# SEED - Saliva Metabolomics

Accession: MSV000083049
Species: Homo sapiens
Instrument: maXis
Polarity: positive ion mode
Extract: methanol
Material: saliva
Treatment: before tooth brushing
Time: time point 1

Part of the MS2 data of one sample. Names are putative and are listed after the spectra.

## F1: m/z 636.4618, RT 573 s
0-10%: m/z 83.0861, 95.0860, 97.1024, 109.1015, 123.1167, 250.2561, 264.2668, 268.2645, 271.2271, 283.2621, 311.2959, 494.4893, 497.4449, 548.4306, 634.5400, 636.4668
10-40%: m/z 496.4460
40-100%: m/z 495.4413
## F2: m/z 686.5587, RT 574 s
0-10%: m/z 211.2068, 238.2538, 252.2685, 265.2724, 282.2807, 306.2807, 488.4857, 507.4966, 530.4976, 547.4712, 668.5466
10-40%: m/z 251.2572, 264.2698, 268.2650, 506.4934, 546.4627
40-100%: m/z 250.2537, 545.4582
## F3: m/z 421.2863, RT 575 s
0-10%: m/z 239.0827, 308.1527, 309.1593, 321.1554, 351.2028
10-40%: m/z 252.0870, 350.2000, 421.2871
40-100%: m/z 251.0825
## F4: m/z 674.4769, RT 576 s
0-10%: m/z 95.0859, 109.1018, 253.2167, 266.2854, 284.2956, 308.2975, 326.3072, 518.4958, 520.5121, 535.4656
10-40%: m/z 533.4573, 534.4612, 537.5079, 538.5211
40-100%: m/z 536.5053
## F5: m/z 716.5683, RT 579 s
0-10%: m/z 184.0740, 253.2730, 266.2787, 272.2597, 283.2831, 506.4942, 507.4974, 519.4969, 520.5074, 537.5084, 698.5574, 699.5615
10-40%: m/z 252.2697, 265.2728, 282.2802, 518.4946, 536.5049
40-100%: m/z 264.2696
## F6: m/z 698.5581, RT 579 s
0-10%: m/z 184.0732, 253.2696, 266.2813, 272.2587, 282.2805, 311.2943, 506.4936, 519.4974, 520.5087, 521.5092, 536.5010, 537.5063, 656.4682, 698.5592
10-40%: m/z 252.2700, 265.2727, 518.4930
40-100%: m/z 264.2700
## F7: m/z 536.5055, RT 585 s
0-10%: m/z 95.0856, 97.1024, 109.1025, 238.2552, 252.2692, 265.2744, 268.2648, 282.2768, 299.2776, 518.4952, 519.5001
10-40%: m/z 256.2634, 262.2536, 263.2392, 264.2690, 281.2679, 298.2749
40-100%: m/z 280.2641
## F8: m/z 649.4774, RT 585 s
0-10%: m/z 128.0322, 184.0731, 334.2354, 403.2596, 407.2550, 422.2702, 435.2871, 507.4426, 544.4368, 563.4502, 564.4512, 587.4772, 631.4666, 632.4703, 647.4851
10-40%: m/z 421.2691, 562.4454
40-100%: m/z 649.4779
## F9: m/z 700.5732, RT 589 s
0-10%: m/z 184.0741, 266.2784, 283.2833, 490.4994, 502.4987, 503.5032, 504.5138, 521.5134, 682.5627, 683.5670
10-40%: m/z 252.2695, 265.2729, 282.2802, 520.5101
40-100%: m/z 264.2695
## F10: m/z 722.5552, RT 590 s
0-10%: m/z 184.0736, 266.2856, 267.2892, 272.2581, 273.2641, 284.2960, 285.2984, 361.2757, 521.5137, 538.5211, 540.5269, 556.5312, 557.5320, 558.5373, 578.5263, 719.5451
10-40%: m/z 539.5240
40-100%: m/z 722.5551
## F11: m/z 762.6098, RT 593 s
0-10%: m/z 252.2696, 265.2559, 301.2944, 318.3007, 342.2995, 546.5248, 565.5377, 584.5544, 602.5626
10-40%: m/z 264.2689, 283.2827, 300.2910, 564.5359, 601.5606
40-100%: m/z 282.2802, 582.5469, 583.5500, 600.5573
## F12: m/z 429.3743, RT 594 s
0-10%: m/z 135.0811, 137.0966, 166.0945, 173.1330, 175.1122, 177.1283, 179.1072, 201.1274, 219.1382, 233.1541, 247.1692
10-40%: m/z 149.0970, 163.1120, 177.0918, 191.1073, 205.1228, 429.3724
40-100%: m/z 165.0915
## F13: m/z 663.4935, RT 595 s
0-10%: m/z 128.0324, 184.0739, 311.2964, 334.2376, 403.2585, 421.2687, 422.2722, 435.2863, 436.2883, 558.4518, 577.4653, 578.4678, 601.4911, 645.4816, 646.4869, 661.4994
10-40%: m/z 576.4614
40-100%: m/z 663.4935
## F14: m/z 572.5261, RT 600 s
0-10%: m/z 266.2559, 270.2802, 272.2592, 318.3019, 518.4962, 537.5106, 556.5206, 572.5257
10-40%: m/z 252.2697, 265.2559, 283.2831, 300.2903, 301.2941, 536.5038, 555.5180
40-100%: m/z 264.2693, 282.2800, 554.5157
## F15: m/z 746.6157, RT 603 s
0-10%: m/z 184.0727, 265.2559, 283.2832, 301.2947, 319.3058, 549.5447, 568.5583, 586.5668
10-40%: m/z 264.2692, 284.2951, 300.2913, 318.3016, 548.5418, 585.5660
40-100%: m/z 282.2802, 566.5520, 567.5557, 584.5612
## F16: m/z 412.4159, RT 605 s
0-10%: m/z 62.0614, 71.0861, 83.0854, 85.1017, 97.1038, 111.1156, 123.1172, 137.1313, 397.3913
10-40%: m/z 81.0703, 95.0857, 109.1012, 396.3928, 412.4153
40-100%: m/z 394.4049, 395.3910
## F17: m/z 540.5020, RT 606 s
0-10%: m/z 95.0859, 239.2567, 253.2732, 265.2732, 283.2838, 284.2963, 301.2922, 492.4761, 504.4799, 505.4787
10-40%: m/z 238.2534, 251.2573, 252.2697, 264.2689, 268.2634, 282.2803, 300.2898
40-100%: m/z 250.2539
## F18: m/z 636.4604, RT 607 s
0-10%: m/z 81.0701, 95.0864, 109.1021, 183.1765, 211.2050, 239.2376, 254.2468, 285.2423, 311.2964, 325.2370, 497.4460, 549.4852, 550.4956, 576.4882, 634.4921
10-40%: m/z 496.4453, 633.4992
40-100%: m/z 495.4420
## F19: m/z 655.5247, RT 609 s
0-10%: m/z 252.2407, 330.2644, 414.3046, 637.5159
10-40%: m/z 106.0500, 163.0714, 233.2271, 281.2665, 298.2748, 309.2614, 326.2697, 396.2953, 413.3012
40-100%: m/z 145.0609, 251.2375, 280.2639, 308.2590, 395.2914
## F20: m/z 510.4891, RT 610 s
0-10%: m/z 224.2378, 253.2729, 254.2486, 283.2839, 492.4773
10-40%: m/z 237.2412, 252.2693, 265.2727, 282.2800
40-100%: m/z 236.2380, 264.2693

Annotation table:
F1 (636.4618): Fragments are those of a phosphatidylethanolamine. Mass fits PE 28:0, C33H66NO8P, as [M+H]+.
Peak formulas, by exact mass: 95.0860 = C7H11+; 109.1015 = C8H13+; 268.2645 = C17H34NO+; 271.2271 = C16H31O3+; 495.4413 = C31H59O4+; 636.4668 = C33H67NO8P+ (precursor)
F2 (686.5587): Lipid: HexCer 33:1;O2 (C39H75NO8, [M+H]+).
Peak formulas, by exact mass: 238.2538 = C16H32N+; 250.2537 = C17H32N+; 252.2685 = C17H34N+; 264.2698 = C18H34N+; 268.2650 = C17H34NO+; 306.2807 = C20H36NO+; 488.4857 = C33H62NO+; 506.4934 = C33H64NO2+; 668.5466 = C39H74NO7+ loss of H2O
F3 (421.2863): C27H37N2O2+; most likely C27H36N2O2 as [M+H]+. No structure assigned. Likely class: Anthracenes.
Structure candidates for C27H36N2O2 [M+H]+, most likely first: 1-(2-ethylhexylamino)-4-(pentylamino)anthracene-9,10-dione, CCCCCNc1ccc(NCC(CC)CCCC)c2c1C(=O)c1ccccc1C2=O (10%); CCCCCCCCNc1ccc(NCCCCC)c2c1C(=O)c1ccccc1C2=O (in silico) (9%); CCCCC(CC)CNc1ccc(NCCC(C)C)c2c1C(=O)c1ccccc1C2=O (9%); none of these (72%)
Peak formulas, by exact mass: 251.0825 = C15H11N2O2+; 350.2000 = C22H26N2O2+•; 421.2871 = C27H37N2O2+ (precursor)
F4 (674.4769): C36H69NO8P+; most likely C36H68NO8P as [M+H]+. No structure assigned. Likely class: Glycerophospholipids.
Peak formulas, by exact mass: 326.3072 = C20H40NO2+; 533.4573 = C34H61O4+; 536.5053 = C34H66NO3+; 538.5211 = C34H68NO3+
F5 (716.5683): C40H78NO9+; most likely C40H77NO9 as [M+H]+. No structure assigned. Likely class: Sphingolipids.
Peak formulas, by exact mass: 252.2697 = C17H34N+; 264.2696 = C18H34N+; 272.2597 = C16H34NO2+; 282.2802 = C18H36NO+; 506.4942 = C33H64NO2+; 518.4946 = C34H64NO2+; 536.5049 = C34H66NO3+; 698.5574 = C40H76NO8+ loss of H2O
F6 (698.5581): HexCer 18:1;O2/16:1, C40H75NO8, [M+H]+; hexosylceramide by its class-specific fragments.
Peak formulas, by exact mass: 252.2700 = C17H34N+; 264.2700 = C18H34N+; 272.2587 = C16H34NO2+; 282.2805 = C18H36NO+; 506.4936 = C33H64NO2+; 518.4930 = C34H64NO2+; 520.5087 = C34H66NO2+; 698.5592 = C40H76NO8+ (precursor)
F7 (536.5055): C34H66NO3+; most likely C34H65NO3 as [M+H]+. No structure assigned.
Peak formulas, by exact mass: 95.0856 = C7H11+; 252.2692 = C17H34N+; 256.2634 = C16H34NO+; 262.2536 = C18H32N+; 264.2690 = C18H34N+; 268.2648 = C17H34NO+; 280.2641 = C18H34NO+; 298.2749 = C18H36NO2+; 518.4952 = C34H64NO2+ loss of H2O
F8 (649.4774): C35H66N2NaO7+; most likely C35H66N2O7 as [M+Na]+. No structure assigned. Likely class: Carboxylic acids and derivatives.
Structure candidates for C35H66N2O7 [M+Na]+, most likely first: CCCCCCCCCCCCCCC(=O)OC(CCCCCCC)CCCCCCC(=O)NCC(=O)NC(CO)C(=O)O (9%); CC(C)CCCCCCCCCCCC(=O)OC(CCCCCCCCCC(C)C)CC(=O)NCC(=O)NC(CO)C(=O)O (in silico) (7%); NAGlySer 14:0/16:0, CCCCCCCCCCCCCC(=O)OC(CCCCCCCC)CCCCCCC(=O)NCC(=O)NC(CO)C(=O)O (7%); CC(C)CCCCCCCCCCC(=O)OC(CCCCCCCCCCC(C)C)CC(=O)NCC(=O)NC(CO)C(=O)O (in silico) (5%); none of these (72%)
Peak formulas, by exact mass: 128.0322 = C3H7NNaO3+; 334.2354 = C18H33NNaO3+; 403.2596 = C21H36N2NaO4+; 421.2691 = C21H38N2NaO5+; 507.4426 = C32H59O4+; 562.4454 = C32H61NNaO5+ loss of C3H5NO2; 587.4772 = C34H64N2NaO4+ loss of CH2O3; 631.4666 = C35H64N2NaO6+ loss of H2O; 649.4779 = C35H66N2NaO7+ (precursor)
F9 (700.5732): Lipid: HexCer 18:1;O2/16:0 (C40H77NO8, [M+H]+).
Peak formulas, by exact mass: 252.2695 = C17H34N+; 264.2695 = C18H34N+; 282.2802 = C18H36NO+; 502.4987 = C34H64NO+; 520.5101 = C34H66NO2+; 682.5627 = C40H76NO7+ loss of H2O
F10 (722.5552): No confident match or formula.
F11 (762.6098): C42H84NO10+; most likely C42H83NO10 as [M+H]+. No structure assigned. Likely class: Sphingolipids.
Peak formulas, by exact mass: 252.2696 = C17H34N+; 264.2689 = C18H34N+; 282.2802 = C18H36NO+; 300.2910 = C18H38NO2+; 318.3007 = C18H40NO3+; 564.5359 = C36H70NO3+; 582.5469 = C36H72NO4+; 600.5573 = C36H74NO5+
F12 (429.3743): Ion formula C29H49O2+; adduct and structure open.
Structure candidates, most likely first: Cc1c(C)c2c(c(C)c1O)C=CC(C)(CCCC(C)CCCC(C)CCCC(C)C)O2 as [M+H]+ (12%); Tocopherylquinone, CC1=C(C)C(=O)C(CCC(C)(O)CCCC(C)CCCC(C)CCCC(C)C)=C(C)C1=O as [M+H-H2O]+ (9%); Cc1c(C)c2c(c(C)c1O)CCC(C)(CCCC(C)CCCC(C)CCCC(C)(C)O)O2 as [M+H-H2O]+ (4%); 13-hydroxy-alpha-tocopherol, Cc1c(C)c2c(c(C)c1O)CCC(C)(CCCC(C)CCCC(C)CCCC(C)CO)O2 as [M+H-H2O]+ (3%); none of these (72%)
Peak formulas, by exact mass: 137.0966 = C9H13O+; 149.0970 = C10H13O+; 163.1120 = C11H15O+; 165.0915 = C10H13O2+; 175.1122 = C12H15O+; 177.0918 = C11H13O2+; 191.1073 = C12H15O2+; 201.1274 = C14H17O+; 205.1228 = C13H17O2+; 219.1382 = C14H19O2+; 233.1541 = C15H21O2+; 429.3724 = C29H49O2+ (precursor)
F13 (663.4935): Unassigned.
F14 (572.5261): C34H70NO5+; most likely C34H69NO5 as [M+H]+. No structure assigned.
Peak formulas, by exact mass: 252.2697 = C17H34N+; 264.2693 = C18H34N+; 270.2802 = C17H36NO+; 272.2592 = C16H34NO2+; 282.2800 = C18H36NO+; 300.2903 = C18H38NO2+; 318.3019 = C18H40NO3+; 536.5038 = C34H66NO3+ loss of 2 H2O; 554.5157 = C34H68NO4+ loss of H2O; 572.5257 = C34H70NO5+ (precursor)
F15 (746.6157): C42H84NO9+; most likely C42H83NO9 as [M+H]+. No structure assigned. Likely class: Fatty Acyls.
Peak formulas, by exact mass: 264.2692 = C18H34N+; 282.2802 = C18H36NO+; 284.2951 = C18H38NO+; 300.2913 = C18H38NO2+; 318.3016 = C18H40NO3+; 548.5418 = C36H70NO2+; 566.5520 = C36H72NO3+; 584.5612 = C36H74NO4+
F16 (412.4159): Level 3: related to the [M+H]+ ion of Arachidoyl Ethanolamide, CCCCCCCCCCCCCCCCCCCC(=O)NCCO, with +C4H8 (+56.0626 Da). Ion C26H54NO2+, neutral C26H53NO2. Reads as C4H8 more (longer chain).
Peak formulas, by exact mass: 71.0861 = C5H11+; 81.0703 = C6H9+; 83.0854 = C6H11+; 85.1017 = C6H13+; 95.0857 = C7H11+; 109.1012 = C8H13+; 123.1172 = C9H15+; 394.4049 = C26H52NO+ loss of H2O; 395.3910 = C26H51O2+ loss of NH3; 412.4153 = C26H54NO2+ (precursor)
F17 (540.5020): Ion formula C33H66NO4+; adduct and structure open.
Peak formulas, by exact mass: 238.2534 = C16H32N+; 250.2539 = C17H32N+; 252.2697 = C17H34N+; 264.2689 = C18H34N+; 268.2634 = C17H34NO+; 282.2803 = C18H36NO+; 284.2963 = C18H38NO+; 300.2898 = C18H38NO2+; 504.4799 = C33H62NO2+ loss of 2 H2O
F18 (636.4604): PE 28:0, C33H66NO8P, [M+H]+; phosphatidylethanolamine by its class-specific fragments.
Peak formulas, by exact mass: 109.1021 = C8H13+; 239.2376 = C16H31O+; 495.4420 = C31H59O4+
F19 (655.5247): C37H71N2O7+; most likely C37H70N2O7 as [M+H]+. No structure assigned. Likely class: Carboxylic acids and derivatives.
Structure candidates for C37H70N2O7 [M+H]+, most likely first: CC(C)CCCCCCCCCCCC(=O)OC(CCCCCCCCCCCC(C)C)CC(=O)NCC(=O)NC(CO)C(=O)O (49%); NAGlySer 15:0/17:0, CCCCCCCCCCCCCCC(=O)OC(CCCCCCCC)CCCCCCCC(=O)NCC(=O)NC(CO)C(=O)O (5%); none of these (46%)
Peak formulas, by exact mass: 106.0500 = C3H8NO3+; 145.0609 = C5H9N2O3+; 163.0714 = C5H11N2O4+; 233.2271 = C17H29+; 251.2375 = C17H31O+; 280.2639 = C18H34NO+; 298.2748 = C18H36NO2+; 308.2590 = C19H34NO2+; 326.2697 = C19H36NO3+; 330.2644 = C18H36NO4+; 395.2914 = C22H39N2O4+; 413.3012 = C22H41N2O5+; 637.5159 = C37H69N2O6+ loss of H2O
F20 (510.4891): ceramide; Cer 32:1;O2; C32H63NO3; [M+H]+.
Peak formulas, by exact mass: 224.2378 = C15H30N+; 236.2380 = C16H30N+; 252.2693 = C17H34N+; 254.2486 = C16H32NO+; 264.2693 = C18H34N+; 282.2800 = C18H36NO+
